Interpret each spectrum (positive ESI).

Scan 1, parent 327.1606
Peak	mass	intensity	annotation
1	83.065	7
2	84.046	8
3	89.061	8
4	99.078	11
5	103.052	8
6	131.054	9
7	133.064	26
8	134.064	11
9	137.060	100	C8H9O2+ loss of C12H14O2
10	138.063	17
11	155.066	8
12	163.076	48	C10H11O2+ loss of C10H12O2
13	163.117	8
14	165.088	9
15	169.124	11	C10H17O2+ loss of C10H6O2
16	194.076	7
17	195.074	8
18	235.111	12
19	247.086	8
20	251.175	8
21	263.106	9
22	274.700	8
23	291.205	13
24	295.134	50	C19H19O3+ loss of CH4O
25	296.139	9
26	311.206	13
27	325.197	14
28	327.160	67	C20H23O4+ (precursor)
Annotation: Composition C20H23O4+; not identified further. May be an in-source fragment. (p = 1.00). Observed at 3.0 min.

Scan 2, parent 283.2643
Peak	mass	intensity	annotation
1	85.101	18	C6H13+ loss of C12H22O2
2	93.069	13
3	95.085	12	C7H11+ loss of C11H24O2
4	97.100	14
5	109.100	11	C8H13+ loss of C10H22O2
6	121.101	15	C9H13+ loss of C9H22O2
7	125.096	16	C8H13O+ loss of C10H22O
8	129.090	13
9	135.117	15	C10H15+ loss of C8H20O2
10	139.110	24
11	143.107	14	C8H15O2+ loss of C10H20
12	149.133	18	C11H17+ loss of C7H18O2
13	153.126	15
14	157.122	23	C9H17O2+ loss of C9H18
15	163.148	22
16	167.143	14
17	171.138	17	C10H19O2+ loss of C8H16
18	177.163	14
19	181.157	14
20	185.154	12	C11H21O2+ loss of C7H14
21	195.175	13	C13H23O+ loss of C5H12O
22	199.169	15	C12H23O2+ loss of C6H12
23	209.189	15
24	247.243	54	C18H31+ loss of 2 H2O
25	248.246	13
26	265.252	100	C18H33O+ loss of H2O
27	266.257	21
28	283.263	32	C18H35O2+ (precursor)
Annotation: Composition C18H35O2+; not identified further. (p = 1.00). Observed at 7.8 min.

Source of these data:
Sample origin: Homo sapiens
Instrument: maXis
Preparation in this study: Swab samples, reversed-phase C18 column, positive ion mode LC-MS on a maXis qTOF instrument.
Method: C18 column, positive mode, maXis
Material: skin swab, chest
Title: Surferbiome Morocco
MassIVE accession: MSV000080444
